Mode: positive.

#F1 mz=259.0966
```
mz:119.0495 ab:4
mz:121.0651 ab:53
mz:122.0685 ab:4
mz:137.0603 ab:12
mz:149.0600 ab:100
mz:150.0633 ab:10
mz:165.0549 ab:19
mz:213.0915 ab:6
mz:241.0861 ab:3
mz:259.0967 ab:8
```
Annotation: C15H14O4, seen as [M+H]+; assigned to O-Desmethylangolensin, CC(C(=O)c1ccc(O)cc1O)c1ccc(O)cc1. Class: Stilbenes. Estimated probability 0.97. RT = 230 s.
Assigned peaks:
m/z 259.0967 C15H15O4+ (precursor)
m/z 213.0915 C14H13O2+ loss of CH2O2
m/z 165.0549 C9H9O3+ loss of C6H6O
m/z 149.0600 C9H9O2+ loss of C6H6O2
m/z 137.0603 C8H9O2+ loss of C7H6O2
m/z 121.0651 C8H9O+ loss of C7H6O3
m/z 119.0495 C8H7O+ loss of C7H8O3
Chance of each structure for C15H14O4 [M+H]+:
0.97 O-Desmethylangolensin, CC(C(=O)c1ccc(O)cc1O)c1ccc(O)cc1
0.03 none of these

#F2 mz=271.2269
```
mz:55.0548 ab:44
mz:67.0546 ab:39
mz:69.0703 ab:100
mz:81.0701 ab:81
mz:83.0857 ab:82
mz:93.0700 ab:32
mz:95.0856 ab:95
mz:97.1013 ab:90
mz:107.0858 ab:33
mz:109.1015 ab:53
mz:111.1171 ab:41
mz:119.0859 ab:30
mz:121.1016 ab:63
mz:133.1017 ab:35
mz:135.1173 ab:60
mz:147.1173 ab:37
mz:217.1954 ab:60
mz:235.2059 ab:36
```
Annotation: Level 3: related to FA 16:1, with +O (+15.9949 Da). Likely C16H30O3, observed as [M+H]+. Probably an extra oxygen (hydroxylated or oxidized form); the site is not known. Treat the relationship as a lead only. RT = 232 s.
Assigned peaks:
m/z 235.2059 C16H27O+ loss of 2 H2O
m/z 135.1173 C10H15+ loss of C6H16O3
m/z 111.1171 C8H15+ loss of C8H16O3
m/z 109.1015 C8H13+ loss of C8H18O3
m/z 107.0858 C8H11+ loss of C8H20O3
m/z 97.1013 C7H13+ loss of C9H18O3
m/z 95.0856 C7H11+ loss of C9H20O3
m/z 93.0700 C7H9+ loss of C9H22O3
m/z 83.0857 C6H11+ loss of C10H20O3
m/z 81.0701 C6H9+ loss of C10H22O3
m/z 69.0703 C5H9+
m/z 67.0546 C5H7+
m/z 55.0548 C4H7+

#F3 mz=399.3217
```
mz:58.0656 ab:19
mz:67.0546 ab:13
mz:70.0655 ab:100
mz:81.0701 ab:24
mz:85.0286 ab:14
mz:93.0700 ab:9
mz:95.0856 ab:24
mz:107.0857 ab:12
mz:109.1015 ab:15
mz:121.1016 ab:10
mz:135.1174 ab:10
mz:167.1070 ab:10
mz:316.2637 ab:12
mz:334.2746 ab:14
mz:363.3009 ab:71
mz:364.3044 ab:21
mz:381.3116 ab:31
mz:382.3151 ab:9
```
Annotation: Ion C22H43N2O4+, likely [M+H]+ of C22H42N2O4; structure open. Estimated probability 0.92. RT = 233 s.
Assigned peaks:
m/z 381.3116 C22H41N2O3+ loss of H2O
m/z 363.3009 C22H39N2O2+ loss of 2 H2O
m/z 334.2746 C21H36NO2+ loss of CH7NO2
m/z 316.2637 C21H34NO+ loss of CH9NO3
m/z 167.1070 C10H15O2+
m/z 135.1174 C10H15+
m/z 109.1015 C8H13+
m/z 107.0857 C8H11+
m/z 95.0856 C7H11+
m/z 93.0700 C7H9+
m/z 85.0286 C4H5O2+
m/z 81.0701 C6H9+
m/z 70.0655 C4H8N+
m/z 67.0546 C5H7+
m/z 58.0656 C3H8N+

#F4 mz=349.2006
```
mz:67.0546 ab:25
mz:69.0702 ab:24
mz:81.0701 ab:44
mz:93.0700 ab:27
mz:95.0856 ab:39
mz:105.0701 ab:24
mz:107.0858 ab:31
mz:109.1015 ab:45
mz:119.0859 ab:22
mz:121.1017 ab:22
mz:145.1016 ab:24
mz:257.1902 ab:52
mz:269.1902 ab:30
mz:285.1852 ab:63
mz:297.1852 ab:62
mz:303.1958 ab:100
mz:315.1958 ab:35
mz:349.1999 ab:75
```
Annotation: Ion C20H29O5+, likely [M+H]+ of C20H28O5; structure open. Estimated probability 0.91. RT = 233 s.
Assigned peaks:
m/z 349.1999 C20H29O5+ (precursor)
m/z 303.1958 C19H27O3+ loss of CH2O2
m/z 285.1852 C19H25O2+ loss of CH2O2 + H2O
m/z 269.1902 C19H25O+ loss of CH4O4
m/z 257.1902 C18H25O+ loss of C2H4O4
m/z 145.1016 C11H13+
m/z 119.0859 C9H11+
m/z 109.1015 C8H13+
m/z 107.0858 C8H11+
m/z 105.0701 C8H9+
m/z 95.0856 C7H11+
m/z 93.0700 C7H9+
m/z 81.0701 C6H9+
m/z 69.0702 C5H9+
m/z 67.0546 C5H7+
Chance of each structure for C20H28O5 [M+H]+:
0.10 C=C1CC23CC1CCC2C1(CO)CCCC(C)(C(=O)O)C1C3C(=O)O
0.08 Gibberellin A53, C=C1CC23CC1(O)CCC2C1(C)CCCC(C)(C(=O)O)C1C3C(=O)O
0.07 C=C1C(=O)OC23CCC4C(C)(C(=O)O)CCCC4(C)C2CCC1(O)C3
0.04 C=C1CC2(C=O)CC1CCC2C1(C)CCCC(C)(C(=O)O)C1C(=O)O
0.71 none of these

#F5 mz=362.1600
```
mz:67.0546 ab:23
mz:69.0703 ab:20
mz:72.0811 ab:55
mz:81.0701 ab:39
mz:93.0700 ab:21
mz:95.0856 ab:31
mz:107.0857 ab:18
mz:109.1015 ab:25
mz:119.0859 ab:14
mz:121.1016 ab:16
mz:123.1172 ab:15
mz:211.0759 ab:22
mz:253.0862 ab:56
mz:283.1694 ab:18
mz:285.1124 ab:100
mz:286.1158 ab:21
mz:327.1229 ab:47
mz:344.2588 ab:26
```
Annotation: Ion formula C19H24NO6+; adduct and structure open. Estimated probability 0.92. RT = 235 s.
Assigned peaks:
m/z 327.1229 C19H19O5+ loss of H2O + NH3
m/z 285.1124 C17H17O4+ loss of C2H7NO2
m/z 253.0862 C16H13O3+ loss of C3H11NO3
m/z 211.0759 C14H11O2+ loss of C5H13NO4
m/z 123.1172 C9H15+
m/z 119.0859 C9H11+
m/z 109.1015 C8H13+
m/z 107.0857 C8H11+
m/z 95.0856 C7H11+
m/z 93.0700 C7H9+
m/z 81.0701 C6H9+
m/z 69.0703 C5H9+
m/z 67.0546 C5H7+

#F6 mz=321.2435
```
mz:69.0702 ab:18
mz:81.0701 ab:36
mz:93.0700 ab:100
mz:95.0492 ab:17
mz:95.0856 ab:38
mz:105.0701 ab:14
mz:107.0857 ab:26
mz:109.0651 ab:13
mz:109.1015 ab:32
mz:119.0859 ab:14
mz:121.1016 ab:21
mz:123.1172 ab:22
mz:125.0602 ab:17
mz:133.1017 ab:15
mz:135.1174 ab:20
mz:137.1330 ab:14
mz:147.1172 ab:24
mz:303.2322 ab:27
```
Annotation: Ion formula C20H33O3+; adduct and structure open. Estimated probability 1.00. RT = 236 s.
Assigned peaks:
m/z 303.2322 C20H31O2+ loss of H2O
m/z 147.1172 C11H15+ loss of C9H18O3
m/z 137.1330 C10H17+ loss of C10H16O3
m/z 135.1174 C10H15+ loss of C10H18O3
m/z 133.1017 C10H13+ loss of C10H20O3
m/z 125.0602 C7H9O2+ loss of C13H24O
m/z 123.1172 C9H15+ loss of C11H18O3
m/z 119.0859 C9H11+
m/z 109.1015 C8H13+
m/z 109.0651 C7H9O+
m/z 107.0857 C8H11+
m/z 105.0701 C8H9+
m/z 95.0856 C7H11+
m/z 95.0492 C6H7O+
m/z 93.0700 C7H9+
m/z 81.0701 C6H9+
m/z 69.0702 C5H9+

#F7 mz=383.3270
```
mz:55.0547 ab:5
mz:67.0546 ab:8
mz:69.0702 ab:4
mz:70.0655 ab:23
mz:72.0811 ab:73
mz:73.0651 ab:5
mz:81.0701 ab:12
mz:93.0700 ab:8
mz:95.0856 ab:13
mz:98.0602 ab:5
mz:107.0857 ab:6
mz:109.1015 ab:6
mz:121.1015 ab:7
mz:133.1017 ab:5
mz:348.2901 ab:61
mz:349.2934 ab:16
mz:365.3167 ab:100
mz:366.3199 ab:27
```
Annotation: Ion C22H43N2O3+, likely [M+H]+ of C22H42N2O3; structure open. Estimated probability 0.97. RT = 236 s.
Assigned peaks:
m/z 365.3167 C22H41N2O2+ loss of H2O
m/z 348.2901 C22H38NO2+ loss of H2O + NH3
m/z 133.1017 C10H13+
m/z 109.1015 C8H13+
m/z 107.0857 C8H11+
m/z 98.0602 C5H8NO+
m/z 95.0856 C7H11+
m/z 93.0700 C7H9+
m/z 81.0701 C6H9+
m/z 73.0651 C4H9O+
m/z 72.0811 C4H10N+
m/z 70.0655 C4H8N+
m/z 69.0702 C5H9+
m/z 67.0546 C5H7+
m/z 55.0547 C4H7+

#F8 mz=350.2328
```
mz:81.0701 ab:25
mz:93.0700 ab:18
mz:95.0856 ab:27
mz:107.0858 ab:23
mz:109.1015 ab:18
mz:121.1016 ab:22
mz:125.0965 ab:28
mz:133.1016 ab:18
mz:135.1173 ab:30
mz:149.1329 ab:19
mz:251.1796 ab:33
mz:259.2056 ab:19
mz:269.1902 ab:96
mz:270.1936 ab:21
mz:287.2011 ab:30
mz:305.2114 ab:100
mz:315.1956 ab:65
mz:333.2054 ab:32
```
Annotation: Ion C20H32NO4+, likely [M+NH4]+ of C20H28O4; structure open. Estimated probability 0.92. RT = 238 s.
Assigned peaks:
m/z 315.1956 C20H27O3+ loss of H2O + NH3
m/z 305.2114 C19H29O3+ loss of CH3NO
m/z 287.2011 C19H27O2+ loss of CH5NO2
m/z 269.1902 C19H25O+ loss of CH7NO3
m/z 259.2056 C18H27O+ loss of C2H5NO3
m/z 251.1796 C19H23+ loss of CH9NO4
m/z 149.1329 C11H17+
m/z 135.1173 C10H15+
m/z 133.1016 C10H13+
m/z 125.0965 C8H13O+
m/z 109.1015 C8H13+
m/z 107.0858 C8H11+
m/z 95.0856 C7H11+
m/z 93.0700 C7H9+
m/z 81.0701 C6H9+

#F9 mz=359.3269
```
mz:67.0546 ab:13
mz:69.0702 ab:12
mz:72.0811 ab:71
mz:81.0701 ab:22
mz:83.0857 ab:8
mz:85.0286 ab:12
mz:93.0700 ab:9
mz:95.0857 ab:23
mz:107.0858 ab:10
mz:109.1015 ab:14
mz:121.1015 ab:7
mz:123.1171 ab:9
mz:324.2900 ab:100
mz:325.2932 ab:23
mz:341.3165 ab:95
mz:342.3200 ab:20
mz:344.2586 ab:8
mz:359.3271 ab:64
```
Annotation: Ion C20H43N2O3+, likely [M+H]+ of C20H42N2O3; structure open. Estimated probability 0.97. RT = 238 s.
Assigned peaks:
m/z 359.3271 C20H43N2O3+ (precursor)
m/z 341.3165 C20H41N2O2+ loss of H2O
m/z 324.2900 C20H38NO2+ loss of H2O + NH3
m/z 123.1171 C9H15+
m/z 109.1015 C8H13+
m/z 107.0858 C8H11+
m/z 95.0857 C7H11+
m/z 93.0700 C7H9+
m/z 85.0286 C4H5O2+
m/z 83.0857 C6H11+
m/z 81.0701 C6H9+
m/z 72.0811 C4H10N+
m/z 69.0702 C5H9+
m/z 67.0546 C5H7+
Chance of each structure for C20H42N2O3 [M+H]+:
0.09 NCCCCNC(=O)CCCCCCCCC(O)CCCCCCO (in silico)
0.07 NCCCCNC(=O)CCCCCCCC(O)CCCCCCCO (in silico)
0.84 none of these

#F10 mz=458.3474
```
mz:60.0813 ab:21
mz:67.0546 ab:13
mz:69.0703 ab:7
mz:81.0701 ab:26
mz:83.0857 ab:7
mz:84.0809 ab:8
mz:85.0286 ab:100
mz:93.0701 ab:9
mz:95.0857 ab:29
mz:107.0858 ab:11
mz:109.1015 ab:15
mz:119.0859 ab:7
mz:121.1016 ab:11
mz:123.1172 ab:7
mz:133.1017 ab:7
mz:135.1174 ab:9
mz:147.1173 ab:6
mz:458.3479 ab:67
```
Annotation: [M+H]+ of CAR 18:1;O2, C25H47NO6 (rule-based lipid annotation). RT = 238 s.
Assigned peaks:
m/z 458.3479 C25H48NO6+ (precursor)
m/z 147.1173 C11H15+
m/z 135.1174 C10H15+
m/z 133.1017 C10H13+
m/z 123.1172 C9H15+
m/z 119.0859 C9H11+
m/z 109.1015 C8H13+
m/z 107.0858 C8H11+
m/z 95.0857 C7H11+
m/z 93.0701 C7H9+
m/z 85.0286 C4H5O2+
m/z 84.0809 C5H10N+
m/z 83.0857 C6H11+
m/z 81.0701 C6H9+
m/z 69.0703 C5H9+
m/z 67.0546 C5H7+
m/z 60.0813 C3H10N+

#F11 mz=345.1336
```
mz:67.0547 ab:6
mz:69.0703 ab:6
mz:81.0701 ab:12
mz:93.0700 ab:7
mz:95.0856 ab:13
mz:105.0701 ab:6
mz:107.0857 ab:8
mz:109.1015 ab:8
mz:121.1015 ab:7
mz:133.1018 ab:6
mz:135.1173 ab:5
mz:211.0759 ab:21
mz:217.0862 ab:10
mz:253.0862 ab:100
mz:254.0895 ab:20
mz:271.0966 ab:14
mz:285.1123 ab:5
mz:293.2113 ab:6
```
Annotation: Ion formula C19H21O6+; adduct and structure open. Estimated probability 0.99. RT = 239 s.
Assigned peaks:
m/z 285.1123 C17H17O4+ loss of C2H4O2
m/z 271.0966 C16H15O4+ loss of C3H6O2
m/z 253.0862 C16H13O3+ loss of C3H8O3
m/z 217.0862 C13H13O3+ loss of C6H8O3
m/z 211.0759 C14H11O2+ loss of C5H10O4
m/z 135.1173 C10H15+
m/z 133.1018 C10H13+
m/z 109.1015 C8H13+
m/z 107.0857 C8H11+
m/z 105.0701 C8H9+
m/z 95.0856 C7H11+
m/z 93.0700 C7H9+
m/z 81.0701 C6H9+
m/z 69.0703 C5H9+
m/z 67.0547 C5H7+

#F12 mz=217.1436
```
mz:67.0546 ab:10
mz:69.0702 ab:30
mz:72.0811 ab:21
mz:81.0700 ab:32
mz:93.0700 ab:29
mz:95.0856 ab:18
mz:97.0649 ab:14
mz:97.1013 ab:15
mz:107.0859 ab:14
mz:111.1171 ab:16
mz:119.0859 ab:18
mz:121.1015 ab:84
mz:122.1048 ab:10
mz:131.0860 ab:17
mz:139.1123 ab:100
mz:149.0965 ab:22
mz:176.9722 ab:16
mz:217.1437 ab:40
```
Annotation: [M+H]+ of 10-Methoxy-10-oxodecanoic acid (C11H20O4); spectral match. C(CCCCCCCC(=O)OC)C(=O)O. RT = 239 s.
Assigned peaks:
m/z 217.1437 C11H21O4+ (precursor)
m/z 149.0965 C10H13O+ loss of CH8O3
m/z 139.1123 C9H15O+ loss of C2H6O3
m/z 131.0860 C10H11+ loss of CH10O4
m/z 119.0859 C9H11+ loss of C2H10O4
m/z 111.1171 C8H15+ loss of C3H6O4
m/z 107.0859 C8H11+ loss of C3H10O4
m/z 97.1013 C7H13+ loss of C4H8O4
m/z 97.0649 C6H9O+ loss of C5H12O3
m/z 95.0856 C7H11+ loss of C4H10O4
m/z 93.0700 C7H9+ loss of C4H12O4
m/z 81.0700 C6H9+ loss of C5H12O4
m/z 69.0702 C5H9+ loss of C6H12O4
m/z 67.0546 C5H7+ loss of C6H14O4

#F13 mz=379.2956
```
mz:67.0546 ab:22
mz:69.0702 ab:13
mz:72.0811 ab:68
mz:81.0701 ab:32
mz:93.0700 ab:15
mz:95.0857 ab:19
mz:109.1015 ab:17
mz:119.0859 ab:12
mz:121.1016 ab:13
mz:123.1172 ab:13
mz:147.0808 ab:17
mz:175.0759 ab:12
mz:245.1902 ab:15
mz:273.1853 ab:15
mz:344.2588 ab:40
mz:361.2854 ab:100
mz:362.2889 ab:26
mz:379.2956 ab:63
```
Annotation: Tentative composition C22H39N2O3+. Estimated probability 0.89. RT = 240 s.
Assigned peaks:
m/z 379.2956 C22H39N2O3+ (precursor)
m/z 361.2854 C22H37N2O2+ loss of H2O
m/z 344.2588 C22H34NO2+ loss of H2O + NH3
m/z 245.1902 C17H25O+ loss of C5H14N2O2
m/z 175.0759 C11H11O2+
m/z 147.0808 C10H11O+
m/z 123.1172 C9H15+
m/z 119.0859 C9H11+
m/z 109.1015 C8H13+
m/z 95.0857 C7H11+
m/z 93.0700 C7H9+
m/z 81.0701 C6H9+
m/z 72.0811 C4H10N+
m/z 69.0702 C5H9+
m/z 67.0546 C5H7+

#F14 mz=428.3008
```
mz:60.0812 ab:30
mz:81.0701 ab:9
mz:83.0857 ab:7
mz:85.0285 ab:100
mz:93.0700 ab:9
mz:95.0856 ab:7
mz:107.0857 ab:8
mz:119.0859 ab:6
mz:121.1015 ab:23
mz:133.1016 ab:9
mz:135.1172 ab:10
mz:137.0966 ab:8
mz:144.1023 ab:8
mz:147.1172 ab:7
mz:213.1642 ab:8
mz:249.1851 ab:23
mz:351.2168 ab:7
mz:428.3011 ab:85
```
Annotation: CAR 16:2;O2, C23H41NO6, [M+H]+; acylcarnitine by its class-specific fragments. Only the carbons, unsaturation and extra oxygens of the chain are known. RT = 242 s.
Assigned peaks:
m/z 428.3011 C23H42NO6+ (precursor)
m/z 351.2168 C20H31O5+ loss of C3H11NO
m/z 249.1851 C16H25O2+ loss of C7H17NO4
m/z 213.1642 C16H21+
m/z 147.1172 C11H15+
m/z 144.1023 C7H14NO2+
m/z 137.0966 C9H13O+
m/z 135.1172 C10H15+
m/z 133.1016 C10H13+
m/z 119.0859 C9H11+
m/z 107.0857 C8H11+
m/z 95.0856 C7H11+
m/z 93.0700 C7H9+
m/z 85.0285 C4H5O2+
m/z 83.0857 C6H11+
m/z 81.0701 C6H9+
m/z 60.0812 C3H10N+

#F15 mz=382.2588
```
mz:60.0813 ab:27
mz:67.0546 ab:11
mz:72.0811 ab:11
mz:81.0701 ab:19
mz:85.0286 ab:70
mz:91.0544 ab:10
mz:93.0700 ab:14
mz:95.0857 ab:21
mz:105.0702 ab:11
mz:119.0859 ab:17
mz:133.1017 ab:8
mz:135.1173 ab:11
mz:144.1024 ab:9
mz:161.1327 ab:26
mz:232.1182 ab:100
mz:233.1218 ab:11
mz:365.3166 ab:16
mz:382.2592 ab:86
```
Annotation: Lipid: CAR 14:3;O (C21H35NO5, [M+H]+). RT = 242 s.
Assigned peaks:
m/z 382.2592 C21H36NO5+ (precursor)
m/z 232.1182 C10H18NO5+ loss of C11H18
m/z 161.1327 C12H17+
m/z 144.1024 C7H14NO2+
m/z 135.1173 C10H15+
m/z 133.1017 C10H13+
m/z 119.0859 C9H11+
m/z 105.0702 C8H9+
m/z 95.0857 C7H11+
m/z 93.0700 C7H9+
m/z 91.0544 C7H7+
m/z 85.0286 C4H5O2+
m/z 81.0701 C6H9+
m/z 72.0811 C4H10N+
m/z 67.0546 C5H7+
m/z 60.0813 C3H10N+

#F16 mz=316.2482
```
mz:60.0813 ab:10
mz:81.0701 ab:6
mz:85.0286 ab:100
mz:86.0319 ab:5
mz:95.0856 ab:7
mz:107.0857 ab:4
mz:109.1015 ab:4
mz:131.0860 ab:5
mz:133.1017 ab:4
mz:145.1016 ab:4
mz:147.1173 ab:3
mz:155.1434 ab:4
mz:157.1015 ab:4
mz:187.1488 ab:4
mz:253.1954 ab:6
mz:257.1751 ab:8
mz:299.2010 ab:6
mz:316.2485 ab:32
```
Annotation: Fragments are those of a acylcarnitine. Mass fits CAR 10:0, C17H33NO4, as [M+H]+. RT = 242 s.
Assigned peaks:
m/z 316.2485 C17H34NO4+ (precursor)
m/z 257.1751 C14H25O4+ loss of C3H9N
m/z 187.1488 C14H19+ loss of C3H15NO4
m/z 145.1016 C11H13+ loss of C6H21NO4
m/z 131.0860 C10H11+ loss of C7H23NO4
m/z 107.0857 C8H11+
m/z 95.0856 C7H11+
m/z 85.0286 C4H5O2+
m/z 81.0701 C6H9+
m/z 60.0813 C3H10N+

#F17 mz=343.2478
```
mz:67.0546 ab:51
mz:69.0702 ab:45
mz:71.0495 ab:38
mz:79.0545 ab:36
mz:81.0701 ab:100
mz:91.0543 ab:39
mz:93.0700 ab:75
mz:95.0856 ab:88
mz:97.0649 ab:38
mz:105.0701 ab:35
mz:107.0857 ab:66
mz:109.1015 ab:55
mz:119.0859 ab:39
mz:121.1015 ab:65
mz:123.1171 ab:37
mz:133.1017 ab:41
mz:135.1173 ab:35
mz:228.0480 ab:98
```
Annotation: Ion formula C19H35O5+; adduct and structure open. Estimated probability 1.00. RT = 243 s.
Assigned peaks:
m/z 135.1173 C10H15+
m/z 133.1017 C10H13+
m/z 123.1171 C9H15+
m/z 119.0859 C9H11+
m/z 109.1015 C8H13+
m/z 107.0857 C8H11+
m/z 105.0701 C8H9+
m/z 97.0649 C6H9O+
m/z 95.0856 C7H11+
m/z 93.0700 C7H9+
m/z 91.0543 C7H7+
m/z 81.0701 C6H9+
m/z 79.0545 C6H7+
m/z 71.0495 C4H7O+
m/z 69.0702 C5H9+
m/z 67.0546 C5H7+

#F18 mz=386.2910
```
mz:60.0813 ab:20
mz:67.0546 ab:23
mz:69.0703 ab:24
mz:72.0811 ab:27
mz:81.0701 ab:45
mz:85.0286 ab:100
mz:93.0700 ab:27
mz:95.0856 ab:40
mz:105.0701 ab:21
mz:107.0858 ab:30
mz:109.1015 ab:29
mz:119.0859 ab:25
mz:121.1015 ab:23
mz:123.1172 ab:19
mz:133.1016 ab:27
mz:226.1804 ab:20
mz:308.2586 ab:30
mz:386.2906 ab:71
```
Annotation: Lipid: CAR 14:1;O (C21H39NO5, [M+H]+). RT = 243 s.
Assigned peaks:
m/z 386.2906 C21H40NO5+ (precursor)
m/z 308.2586 C19H34NO2+ loss of C2H6O3
m/z 226.1804 C13H24NO2+ loss of C8H16O3
m/z 133.1016 C10H13+
m/z 123.1172 C9H15+
m/z 119.0859 C9H11+
m/z 109.1015 C8H13+
m/z 107.0858 C8H11+
m/z 105.0701 C8H9+
m/z 95.0856 C7H11+
m/z 93.0700 C7H9+
m/z 85.0286 C4H5O2+
m/z 81.0701 C6H9+
m/z 72.0811 C4H10N+
m/z 69.0703 C5H9+
m/z 67.0546 C5H7+
m/z 60.0813 C3H10N+

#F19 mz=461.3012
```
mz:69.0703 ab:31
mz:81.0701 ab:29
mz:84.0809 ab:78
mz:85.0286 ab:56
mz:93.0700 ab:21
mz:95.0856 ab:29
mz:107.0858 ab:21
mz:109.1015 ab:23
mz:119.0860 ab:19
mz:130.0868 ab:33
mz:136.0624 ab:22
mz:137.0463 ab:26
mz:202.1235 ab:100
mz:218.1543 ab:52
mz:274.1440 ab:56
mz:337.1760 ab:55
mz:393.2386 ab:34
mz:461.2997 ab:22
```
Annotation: Ion formula C26H41N2O5+; adduct and structure open. Estimated probability 0.98. RT = 243 s.
Assigned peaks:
m/z 461.2997 C26H41N2O5+ (precursor)
m/z 393.2386 C21H33N2O5+ loss of C5H8
m/z 337.1760 C17H25N2O5+ loss of C9H16
m/z 274.1440 C16H20NO3+ loss of C10H21NO2
m/z 218.1543 C14H20NO+
m/z 202.1235 C13H16NO+
m/z 130.0868 C6H12NO2+
m/z 119.0860 C9H11+
m/z 109.1015 C8H13+
m/z 107.0858 C8H11+
m/z 95.0856 C7H11+
m/z 93.0700 C7H9+
m/z 85.0286 C4H5O2+
m/z 84.0809 C5H10N+
m/z 81.0701 C6H9+
m/z 69.0703 C5H9+

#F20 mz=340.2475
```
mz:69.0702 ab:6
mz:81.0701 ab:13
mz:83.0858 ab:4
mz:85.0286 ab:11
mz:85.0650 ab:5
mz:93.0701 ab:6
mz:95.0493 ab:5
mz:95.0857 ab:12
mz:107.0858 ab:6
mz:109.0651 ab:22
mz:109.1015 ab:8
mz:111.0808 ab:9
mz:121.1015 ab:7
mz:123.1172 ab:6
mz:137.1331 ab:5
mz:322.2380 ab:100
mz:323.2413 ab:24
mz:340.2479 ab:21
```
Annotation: Ion C19H34NO4+, likely [M+H]+ of C19H33NO4; structure open. Estimated probability 0.90. RT = 248 s.
Assigned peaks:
m/z 340.2479 C19H34NO4+ (precursor)
m/z 322.2380 C19H32NO3+ loss of H2O
m/z 137.1331 C10H17+
m/z 123.1172 C9H15+
m/z 111.0808 C7H11O+
m/z 109.1015 C8H13+
m/z 109.0651 C7H9O+
m/z 107.0858 C8H11+
m/z 95.0857 C7H11+
m/z 95.0493 C6H7O+
m/z 93.0701 C7H9+
m/z 85.0650 C5H9O+
m/z 85.0286 C4H5O2+
m/z 83.0858 C6H11+
m/z 81.0701 C6H9+
m/z 69.0702 C5H9+

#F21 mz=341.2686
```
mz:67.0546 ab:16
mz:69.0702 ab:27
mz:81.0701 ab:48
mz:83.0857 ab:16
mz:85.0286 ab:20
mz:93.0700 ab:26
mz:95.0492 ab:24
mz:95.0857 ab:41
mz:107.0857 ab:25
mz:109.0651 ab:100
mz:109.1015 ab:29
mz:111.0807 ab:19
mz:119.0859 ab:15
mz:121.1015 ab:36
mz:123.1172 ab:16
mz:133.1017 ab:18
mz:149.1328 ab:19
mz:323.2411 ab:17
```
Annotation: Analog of FA 20:3;O2; mass difference +2.0157, +H2. Likely C20H36O4, observed as [M+H]+. The scaffold is a hypothesis. RT = 250 s.
Assigned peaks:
m/z 149.1328 C11H17+ loss of C9H20O4
m/z 133.1017 C10H13+
m/z 123.1172 C9H15+
m/z 119.0859 C9H11+
m/z 111.0807 C7H11O+
m/z 109.1015 C8H13+
m/z 109.0651 C7H9O+
m/z 107.0857 C8H11+
m/z 95.0857 C7H11+
m/z 95.0492 C6H7O+
m/z 93.0700 C7H9+
m/z 85.0286 C4H5O2+
m/z 83.0857 C6H11+
m/z 81.0701 C6H9+
m/z 69.0702 C5H9+
m/z 67.0546 C5H7+

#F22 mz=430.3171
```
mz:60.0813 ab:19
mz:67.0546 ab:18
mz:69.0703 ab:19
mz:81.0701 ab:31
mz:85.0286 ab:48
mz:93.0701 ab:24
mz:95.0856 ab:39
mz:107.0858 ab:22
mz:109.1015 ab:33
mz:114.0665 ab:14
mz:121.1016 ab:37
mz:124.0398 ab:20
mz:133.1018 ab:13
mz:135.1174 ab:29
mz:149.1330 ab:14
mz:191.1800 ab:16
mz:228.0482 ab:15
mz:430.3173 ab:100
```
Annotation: Level 3: CAR 16:1;O2 | C23H43NO6 | [M+H]+. RT = 250 s.
Assigned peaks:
m/z 430.3173 C23H44NO6+ (precursor)
m/z 191.1800 C14H23+
m/z 149.1330 C11H17+
m/z 135.1174 C10H15+
m/z 133.1018 C10H13+
m/z 124.0398 C6H6NO2+
m/z 109.1015 C8H13+
m/z 107.0858 C8H11+
m/z 95.0856 C7H11+
m/z 93.0701 C7H9+
m/z 85.0286 C4H5O2+
m/z 81.0701 C6H9+
m/z 69.0703 C5H9+
m/z 67.0546 C5H7+
m/z 60.0813 C3H10N+

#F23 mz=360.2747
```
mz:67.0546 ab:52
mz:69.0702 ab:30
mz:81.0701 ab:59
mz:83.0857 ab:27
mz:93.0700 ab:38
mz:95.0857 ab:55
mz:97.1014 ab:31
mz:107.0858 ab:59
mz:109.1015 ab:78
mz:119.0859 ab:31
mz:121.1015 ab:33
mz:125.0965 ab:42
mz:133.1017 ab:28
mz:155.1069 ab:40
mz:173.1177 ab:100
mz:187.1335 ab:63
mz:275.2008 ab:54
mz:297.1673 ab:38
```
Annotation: Ion C19H38NO5+, likely [M+NH4]+ of C19H34O5; structure open. Class: Fatty Acyls. Estimated probability 0.96. RT = 251 s.
Assigned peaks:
m/z 275.2008 C18H27O2+ loss of CH11NO3
m/z 187.1335 C10H19O3+ loss of C9H19NO2
m/z 173.1177 C9H17O3+ loss of C10H21NO2
m/z 155.1069 C9H15O2+
m/z 133.1017 C10H13+
m/z 125.0965 C8H13O+
m/z 119.0859 C9H11+
m/z 109.1015 C8H13+
m/z 107.0858 C8H11+
m/z 97.1014 C7H13+
m/z 95.0857 C7H11+
m/z 93.0700 C7H9+
m/z 83.0857 C6H11+
m/z 81.0701 C6H9+
m/z 69.0702 C5H9+
m/z 67.0546 C5H7+

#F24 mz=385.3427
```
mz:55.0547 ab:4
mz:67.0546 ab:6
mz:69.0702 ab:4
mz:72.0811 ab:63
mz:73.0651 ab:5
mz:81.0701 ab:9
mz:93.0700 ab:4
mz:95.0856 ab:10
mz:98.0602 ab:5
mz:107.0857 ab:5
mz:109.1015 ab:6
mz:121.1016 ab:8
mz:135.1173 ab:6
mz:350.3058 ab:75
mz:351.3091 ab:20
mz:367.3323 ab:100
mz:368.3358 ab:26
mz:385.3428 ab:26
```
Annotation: Ion C22H45N2O3+, likely [M+H]+ of C22H44N2O3; structure open. Estimated probability 0.98. RT = 252 s.
Assigned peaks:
m/z 385.3428 C22H45N2O3+ (precursor)
m/z 367.3323 C22H43N2O2+ loss of H2O
m/z 350.3058 C22H40NO2+ loss of H2O + NH3
m/z 135.1173 C10H15+
m/z 109.1015 C8H13+
m/z 107.0857 C8H11+
m/z 98.0602 C5H8NO+
m/z 95.0856 C7H11+
m/z 93.0700 C7H9+
m/z 81.0701 C6H9+
m/z 73.0651 C4H9O+
m/z 72.0811 C4H10N+
m/z 69.0702 C5H9+
m/z 67.0546 C5H7+
m/z 55.0547 C4H7+

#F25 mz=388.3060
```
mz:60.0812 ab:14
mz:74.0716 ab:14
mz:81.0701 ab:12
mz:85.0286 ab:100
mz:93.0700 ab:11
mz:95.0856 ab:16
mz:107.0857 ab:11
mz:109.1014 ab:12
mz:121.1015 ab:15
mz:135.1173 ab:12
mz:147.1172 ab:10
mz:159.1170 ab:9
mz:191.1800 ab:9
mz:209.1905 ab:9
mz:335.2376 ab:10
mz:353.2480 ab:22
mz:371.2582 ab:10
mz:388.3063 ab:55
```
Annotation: Fragments are those of a acylcarnitine. Mass fits CAR 14:0;O, C21H41NO5, as [M+H]+. RT = 255 s.
Assigned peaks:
m/z 388.3063 C21H42NO5+ (precursor)
m/z 209.1905 C14H25O+ loss of C7H17NO4
m/z 191.1800 C14H23+ loss of C7H19NO5
m/z 159.1170 C12H15+
m/z 147.1172 C11H15+
m/z 135.1173 C10H15+
m/z 109.1014 C8H13+
m/z 107.0857 C8H11+
m/z 95.0856 C7H11+
m/z 93.0700 C7H9+
m/z 85.0286 C4H5O2+
m/z 81.0701 C6H9+
m/z 60.0812 C3H10N+

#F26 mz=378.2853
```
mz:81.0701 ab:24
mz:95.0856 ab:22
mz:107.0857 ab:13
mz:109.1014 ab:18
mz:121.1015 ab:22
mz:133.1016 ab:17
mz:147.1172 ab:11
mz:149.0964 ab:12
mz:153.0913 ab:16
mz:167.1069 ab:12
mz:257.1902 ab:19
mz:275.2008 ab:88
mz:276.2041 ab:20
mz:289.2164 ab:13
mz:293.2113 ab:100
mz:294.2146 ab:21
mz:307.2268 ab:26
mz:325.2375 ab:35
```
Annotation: Ion C19H40NO6+, likely [M+NH4]+ of C19H36O6; structure open. Class: Fatty Acyls. Estimated probability 0.99. RT = 255 s.
Assigned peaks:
m/z 325.2375 C19H33O4+ loss of 2 H2O + NH3
m/z 307.2268 C19H31O3+ loss of H9NO3
m/z 293.2113 C18H29O3+ loss of CH11NO3
m/z 289.2164 C19H29O2+ loss of H11NO4
m/z 275.2008 C18H27O2+ loss of CH13NO4
m/z 167.1069 C10H15O2+
m/z 153.0913 C9H13O2+
m/z 149.0964 C10H13O+
m/z 147.1172 C11H15+
m/z 133.1016 C10H13+
m/z 109.1014 C8H13+
m/z 107.0857 C8H11+
m/z 95.0856 C7H11+
m/z 81.0701 C6H9+

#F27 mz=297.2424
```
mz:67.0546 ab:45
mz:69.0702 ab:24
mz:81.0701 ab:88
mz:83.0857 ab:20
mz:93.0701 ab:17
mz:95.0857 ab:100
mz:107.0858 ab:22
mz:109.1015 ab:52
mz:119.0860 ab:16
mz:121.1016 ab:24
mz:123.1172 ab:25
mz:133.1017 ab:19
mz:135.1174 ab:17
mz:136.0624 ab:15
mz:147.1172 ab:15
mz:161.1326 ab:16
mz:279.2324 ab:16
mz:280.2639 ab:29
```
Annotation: Ion formula C18H33O3+; adduct and structure open. Estimated probability 1.00. RT = 257 s.
Assigned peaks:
m/z 279.2324 C18H31O2+ loss of H2O
m/z 161.1326 C12H17+ loss of C6H16O3
m/z 147.1172 C11H15+ loss of C7H18O3
m/z 135.1174 C10H15+ loss of C8H18O3
m/z 133.1017 C10H13+ loss of C8H20O3
m/z 123.1172 C9H15+ loss of C9H18O3
m/z 119.0860 C9H11+ loss of C9H22O3
m/z 109.1015 C8H13+ loss of C10H20O3
m/z 107.0858 C8H11+ loss of C10H22O3
m/z 95.0857 C7H11+
m/z 93.0701 C7H9+
m/z 83.0857 C6H11+
m/z 81.0701 C6H9+
m/z 69.0702 C5H9+
m/z 67.0546 C5H7+

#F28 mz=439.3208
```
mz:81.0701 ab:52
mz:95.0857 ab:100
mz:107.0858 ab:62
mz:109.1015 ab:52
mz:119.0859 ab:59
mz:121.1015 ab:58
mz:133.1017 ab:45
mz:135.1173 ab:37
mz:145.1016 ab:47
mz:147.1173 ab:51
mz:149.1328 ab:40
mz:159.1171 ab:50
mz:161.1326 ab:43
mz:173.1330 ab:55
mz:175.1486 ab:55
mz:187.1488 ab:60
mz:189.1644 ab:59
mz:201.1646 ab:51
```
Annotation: Ion formula C29H43O3+; adduct and structure open. Estimated probability 0.99. RT = 257 s.
Assigned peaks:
m/z 201.1646 C15H21+
m/z 189.1644 C14H21+
m/z 187.1488 C14H19+
m/z 175.1486 C13H19+
m/z 173.1330 C13H17+
m/z 161.1326 C12H17+
m/z 159.1171 C12H15+
m/z 149.1328 C11H17+
m/z 147.1173 C11H15+
m/z 145.1016 C11H13+
m/z 135.1173 C10H15+
m/z 133.1017 C10H13+
m/z 119.0859 C9H11+
m/z 109.1015 C8H13+
m/z 107.0858 C8H11+
m/z 95.0857 C7H11+
m/z 81.0701 C6H9+

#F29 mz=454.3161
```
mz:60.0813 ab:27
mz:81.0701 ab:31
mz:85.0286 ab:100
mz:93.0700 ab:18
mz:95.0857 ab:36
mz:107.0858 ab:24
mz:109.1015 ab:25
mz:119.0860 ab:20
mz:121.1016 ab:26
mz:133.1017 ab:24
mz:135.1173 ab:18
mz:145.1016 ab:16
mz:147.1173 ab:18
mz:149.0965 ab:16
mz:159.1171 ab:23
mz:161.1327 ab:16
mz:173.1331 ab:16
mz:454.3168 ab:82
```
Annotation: acylcarnitine; CAR 18:3;O2; C25H43NO6; [M+H]+. RT = 258 s.
Assigned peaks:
m/z 454.3168 C25H44NO6+ (precursor)
m/z 173.1331 C13H17+
m/z 161.1327 C12H17+
m/z 159.1171 C12H15+
m/z 149.0965 C10H13O+
m/z 147.1173 C11H15+
m/z 145.1016 C11H13+
m/z 135.1173 C10H15+
m/z 133.1017 C10H13+
m/z 119.0860 C9H11+
m/z 109.1015 C8H13+
m/z 107.0858 C8H11+
m/z 95.0857 C7H11+
m/z 93.0700 C7H9+
m/z 85.0286 C4H5O2+
m/z 81.0701 C6H9+
m/z 60.0813 C3H10N+

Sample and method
Organism: Mus musculus
Instrument: Q-Exactive
Material: feces
Title: assorted dataset
Keywords: hypoxia atherosclerosis sleep apnea
Repository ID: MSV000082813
